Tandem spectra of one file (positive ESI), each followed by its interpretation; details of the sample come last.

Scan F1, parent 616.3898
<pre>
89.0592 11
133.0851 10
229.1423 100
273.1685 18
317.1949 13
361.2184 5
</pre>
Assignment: C28H58NO13+; most likely C28H54O13 as [M+NH4]+. No structure assigned. (p = 0.98). Retention 391 s.
Structure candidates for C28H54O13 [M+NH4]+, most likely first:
- O=C(CCCCCCCCC(=O)OCCOCCOCCOCCOCCO)OCCOCCOCCOCCO (in silico) (0.09)
- O=C(O)CCCCCCCCC(=O)OCCOCCOCCOCCOCCOCCOCCOCCOCCO (in silico) (0.07)
- other (0.84)

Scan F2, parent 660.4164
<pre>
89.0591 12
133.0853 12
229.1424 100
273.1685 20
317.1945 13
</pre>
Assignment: C30H62NO14+; most likely C30H58O14 as [M+NH4]+. No structure assigned. (p = 0.99). Retention 395 s.
Structure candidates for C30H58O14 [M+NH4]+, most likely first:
- O=C(CCCCCCCCC(=O)OCCOCCOCCOCCOCCO)OCCOCCOCCOCCOCCO (in silico) (0.11)
- O=C(O)CCCCCCCCC(=O)OCCOCCOCCOCCOCCOCCOCCOCCOCCOCCO (in silico) (0.05)
- other (0.84)

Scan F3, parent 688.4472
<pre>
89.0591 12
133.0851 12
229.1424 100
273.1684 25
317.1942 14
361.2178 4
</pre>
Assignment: C32H66NO14+; most likely C32H62O14 as [M+NH4]+. No structure assigned. (p = 0.98). Retention 395 s.

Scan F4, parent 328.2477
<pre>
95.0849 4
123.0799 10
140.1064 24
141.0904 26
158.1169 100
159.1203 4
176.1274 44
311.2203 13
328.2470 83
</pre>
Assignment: [M+H]+ of C18H33NO4; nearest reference CC(C)CC1NC(=O)CCCCCCCC(C)OC(=O)CC1O, or a close isomer. Retention 400 s.

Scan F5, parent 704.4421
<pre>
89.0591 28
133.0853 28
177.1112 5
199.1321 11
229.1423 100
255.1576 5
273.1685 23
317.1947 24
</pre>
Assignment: C32H66NO15+; most likely C32H62O15 as [M+NH4]+. No structure assigned. (p = 0.93). Retention 400 s.
Structure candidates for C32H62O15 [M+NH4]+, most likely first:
- O=C(O)CCCCCCCCC(=O)OCCOCCOCCOCCOCCOCCOCCOCCOCCOCCOCCO (in silico) (0.12)
- O=C(CCCCCCCCC(=O)OCCOCCOCCOCCOCCOCCO)OCCOCCOCCOCCOCCO (in silico) (0.04)
- other (0.84)

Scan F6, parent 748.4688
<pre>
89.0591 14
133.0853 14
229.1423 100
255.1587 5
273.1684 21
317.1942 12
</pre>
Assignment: C34H70NO16+; most likely C34H66O16 as [M+NH4]+. No structure assigned. (p = 0.94). Retention 401 s.
Structure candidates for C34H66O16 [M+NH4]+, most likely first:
- O=C(O)CCCCCCCCC(=O)OCCOCCOCCOCCOCCOCCOCCOCCOCCOCCOCCOCCO (in silico) (0.09)
- O=C(CCCCCCCCC(=O)OCCOCCOCCOCCOCCOCCO)OCCOCCOCCOCCOCCOCCO (in silico) (0.07)
- other (0.84)

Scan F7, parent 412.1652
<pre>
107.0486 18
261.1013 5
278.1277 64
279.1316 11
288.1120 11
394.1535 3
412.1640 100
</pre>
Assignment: Main product ions: 278.1277 C17H16N3O+, 107.0486 C7H7O+. Putatively Coelenteramide (C25H21N3O3, [M+H]+): O=C(Cc1ccc(O)cc1)Nc1ncc(-c2ccc(O)cc2)nc1Cc1ccccc1. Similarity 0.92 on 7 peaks. Retention 410 s.

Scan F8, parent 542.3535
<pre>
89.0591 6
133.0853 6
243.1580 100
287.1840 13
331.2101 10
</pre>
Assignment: C25H52NO11+; most likely C25H48O11 as [M+NH4]+. No structure assigned. (p = 0.97). Retention 413 s.
Structure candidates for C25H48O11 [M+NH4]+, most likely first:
- O=C(O)CCCCCCCCCC(=O)OCCOCCOCCOCCOCCOCCOCCO (in silico) (0.16)
- other (0.84)

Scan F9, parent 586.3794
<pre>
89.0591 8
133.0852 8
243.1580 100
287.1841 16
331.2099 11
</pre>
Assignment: Fragments: 287.1841 C15H27O5+, 243.1580 C13H23O4+, 89.0591 C4H9O2+. C27H56NO12+; most likely C27H52O12 as [M+NH4]+. No structure assigned. (p = 0.96). Retention 417 s.
Structure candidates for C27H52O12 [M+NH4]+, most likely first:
- O=C(CCCCCCCCCC(=O)OCCOCCOCCOCCO)OCCOCCOCCOCCO (in silico) (0.15)
- other (0.85)

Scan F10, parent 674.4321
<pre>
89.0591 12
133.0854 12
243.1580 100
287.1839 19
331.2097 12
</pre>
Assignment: Main product ions: 331.2097 C17H31O6+, 287.1839 C15H27O5+, 243.1580 C13H23O4+, 89.0591 C4H9O2+. C31H64NO14+; most likely C31H60O14 as [M+NH4]+. No structure assigned. (p = 0.91). Retention 423 s.
Structure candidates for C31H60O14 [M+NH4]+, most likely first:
- O=C(O)CCCCCCCCCC(=O)OCCOCCOCCOCCOCCOCCOCCOCCOCCOCCO (in silico) (0.09)
- O=C(CCCCCCCCCC(=O)OCCOCCOCCOCCOCCOCCO)OCCOCCOCCOCCO (in silico) (0.03)
- other (0.88)

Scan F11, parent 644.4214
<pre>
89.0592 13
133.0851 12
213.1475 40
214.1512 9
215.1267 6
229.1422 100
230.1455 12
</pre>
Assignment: C30H62NO13+; most likely C30H58O13 as [M+NH4]+. No structure assigned. (p = 0.94). Retention 432 s.

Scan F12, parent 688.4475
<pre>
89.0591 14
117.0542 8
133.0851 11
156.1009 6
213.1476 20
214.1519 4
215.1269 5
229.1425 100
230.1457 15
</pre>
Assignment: C32H66NO14+; most likely C32H62O14 as [M+NH4]+. No structure assigned. (p = 0.94). Retention 435 s.

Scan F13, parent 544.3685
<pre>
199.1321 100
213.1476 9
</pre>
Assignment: Formula only (level 4): C25H50O11, [M+NH4]+. Retention 438 s.

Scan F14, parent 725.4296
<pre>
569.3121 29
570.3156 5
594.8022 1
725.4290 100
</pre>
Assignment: Not annotated. Retention 440 s.

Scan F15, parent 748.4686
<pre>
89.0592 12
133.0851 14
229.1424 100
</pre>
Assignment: C34H70NO16+; most likely C34H66O16 as [M+NH4]+. No structure assigned. (p = 0.97). Retention 442 s.
Structure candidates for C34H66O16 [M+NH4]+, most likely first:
- COC(=O)CCCCCCCC(=O)OCCOCCOCCOCCOCCOCCOCCOCCOCCOCCOCCOCCO (in silico) (0.09)
- O=C(O)CCCCCCCCC(=O)OCCOCCOCCOCCOCCOCCOCCOCCOCCOCCOCCOCCO (in silico) (0.03)
- other (0.88)

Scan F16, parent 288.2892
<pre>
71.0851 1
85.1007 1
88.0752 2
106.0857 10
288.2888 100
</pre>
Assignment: Fragment formulas: 85.1007 C6H13+, 71.0851 C5H11+. Ion formula C17H38NO2+; adduct and structure open. (p = 1.00). Retention 445 s.

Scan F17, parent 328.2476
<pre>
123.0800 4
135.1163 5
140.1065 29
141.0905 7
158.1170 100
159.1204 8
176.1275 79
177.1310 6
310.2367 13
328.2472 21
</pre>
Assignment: Fragment formulas: 310.2367 C18H32NO3+, 176.1275 C8H18NO3+, 158.1170 C8H16NO2+, 140.1065 C8H14NO+, 135.1163 C10H15+, 123.0800 C8H11O+. Level 2: C18H33NO4 | [M+H]+ | CC(C)CC1NC(=O)CCCCCCCC(C)OC(=O)CC1O No standard was run, so an isomer is possible. Retention 469 s.

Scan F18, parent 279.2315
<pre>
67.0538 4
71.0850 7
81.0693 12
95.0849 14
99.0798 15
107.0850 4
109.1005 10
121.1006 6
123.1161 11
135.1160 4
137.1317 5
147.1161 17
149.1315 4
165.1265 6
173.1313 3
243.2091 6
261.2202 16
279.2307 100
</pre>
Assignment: Ion formula C18H31O2+; adduct and structure open. Likely class: Fatty Acyls. (p = 1.00). Retention 478 s.

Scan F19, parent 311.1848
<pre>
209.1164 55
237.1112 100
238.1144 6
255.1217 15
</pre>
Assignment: Tentative composition C17H27O5+. (p = 0.83). Retention 482 s.

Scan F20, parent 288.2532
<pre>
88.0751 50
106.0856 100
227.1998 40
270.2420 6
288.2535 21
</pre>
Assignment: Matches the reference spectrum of Lauryl diethanolamide. Formula C16H33NO3, ion [M+H]+, structure OCCN(CCO)C(=O)CCCCCCCCCCC. The spectrum does not place double bonds or branches. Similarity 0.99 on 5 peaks. Retention 517 s.

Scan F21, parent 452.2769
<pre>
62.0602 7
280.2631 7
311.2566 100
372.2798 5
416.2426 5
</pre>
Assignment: Lipid: LPE 16:1 (C21H42NO7P, [M+H]+). Double-bond position and branching are not determined. Retention 528 s.

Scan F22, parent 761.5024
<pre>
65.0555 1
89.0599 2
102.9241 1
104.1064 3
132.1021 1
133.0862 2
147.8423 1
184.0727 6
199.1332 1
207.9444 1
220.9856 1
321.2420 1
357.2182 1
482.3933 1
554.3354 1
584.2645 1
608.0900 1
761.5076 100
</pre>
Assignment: No confident match or formula. Retention 534 s.

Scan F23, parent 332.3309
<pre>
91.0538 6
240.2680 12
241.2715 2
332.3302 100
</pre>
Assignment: Benzyl-dimethyl-tetradecylammonium, CCCCCCCCCCCCCC[N+](C)(C)Cc1ccccc1 or a close isomer (C23H42N, [M]+). (p = 0.97). Retention 553 s.
Structure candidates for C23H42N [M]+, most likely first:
- Benzyl-dimethyl-tetradecylammonium, CCCCCCCCCCCCCC[N+](C)(C)Cc1ccccc1 (0.97)
- other (0.03)

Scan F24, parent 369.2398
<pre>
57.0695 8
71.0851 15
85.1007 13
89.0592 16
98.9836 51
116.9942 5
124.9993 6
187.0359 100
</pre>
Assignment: C17H38O6P+; most likely C17H37O6P as [M+H]+. No structure assigned. (p = 0.93). Retention 554 s.
Structure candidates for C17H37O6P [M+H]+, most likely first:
- 2-(2-tridecoxyethoxy)ethyl dihydrogen phosphate, CCCCCCCCCCCCCOCCOCCOP(=O)(O)O (0.23)
- 2-[2-(11-methyldodecoxy)ethoxy]ethyl dihydrogen phosphate, CC(C)CCCCCCCCCCOCCOCCOP(=O)(O)O (0.13)
- other (0.64)

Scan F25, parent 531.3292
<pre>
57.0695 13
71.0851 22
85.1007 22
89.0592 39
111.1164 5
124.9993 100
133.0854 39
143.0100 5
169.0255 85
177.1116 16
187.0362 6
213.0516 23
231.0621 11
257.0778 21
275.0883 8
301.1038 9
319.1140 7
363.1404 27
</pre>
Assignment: Peaks explained: 363.1404 C12H28O10P+, 169.0255 C4H10O5P+, 124.9993 C2H6O4P+, 89.0592 C4H9O2+. C24H52O10P+; most likely C24H51O10P as [M+H]+. No structure assigned. Likely class: Organic phosphoric acids and derivatives. (p = 0.97). Retention 554 s.
Structure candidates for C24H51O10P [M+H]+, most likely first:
- CCCCCCCCCCCCOCCOCCOCCOCCOCCOCCOP(=O)(O)O (in silico) (0.21)
- other (0.79)

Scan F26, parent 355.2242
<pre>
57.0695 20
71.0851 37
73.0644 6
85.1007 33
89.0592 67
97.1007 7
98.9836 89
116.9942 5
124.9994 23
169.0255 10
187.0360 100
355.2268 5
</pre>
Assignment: Assigned ions: 187.0360 C4H12O6P+, 98.9836 H4O4P+, 89.0592 C4H9O2+, 71.0851 C5H11+. C16H36O6P+; most likely C16H35O6P as [M+H]+. No structure assigned. (p = 0.99). Retention 555 s.
Structure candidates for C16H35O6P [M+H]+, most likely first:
- 2-(2-dodecoxyethoxy)ethyl dihydrogen phosphate, CCCCCCCCCCCCOCCOCCOP(=O)(O)O (0.46)
- other (0.54)

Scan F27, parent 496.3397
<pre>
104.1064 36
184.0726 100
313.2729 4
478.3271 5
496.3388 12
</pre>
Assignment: Fragment formulas: 184.0726 C5H15NO4P+, 104.1064 C5H14NO+. Lipid: LPC 16:0 (C24H50NO7P, [M+H]+). Branching and the place of the chain on the backbone are not determined. Retention 557 s.

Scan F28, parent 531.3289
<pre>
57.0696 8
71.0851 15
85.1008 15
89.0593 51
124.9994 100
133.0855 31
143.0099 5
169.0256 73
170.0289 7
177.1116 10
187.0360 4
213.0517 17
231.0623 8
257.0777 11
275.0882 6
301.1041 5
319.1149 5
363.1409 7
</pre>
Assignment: C24H52O10P+; most likely C24H51O10P as [M+H]+. No structure assigned. (p = 0.97). Retention 578 s.
Structure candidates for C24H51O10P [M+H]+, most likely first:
- CCCCCCCCCCCCOCCOCCOCCOCCOCCOCCOP(=O)(O)O (in silico) (0.21)
- other (0.79)

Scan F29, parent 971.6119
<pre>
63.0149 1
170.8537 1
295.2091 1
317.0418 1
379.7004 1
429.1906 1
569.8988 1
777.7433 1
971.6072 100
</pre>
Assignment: Not annotated. Retention 579 s.

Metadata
Source given for the study: environmental samples
Mass spectrometer: LTQ Orbitrap Elite
Material: seawater or river water, PPL solid-phase extract
Data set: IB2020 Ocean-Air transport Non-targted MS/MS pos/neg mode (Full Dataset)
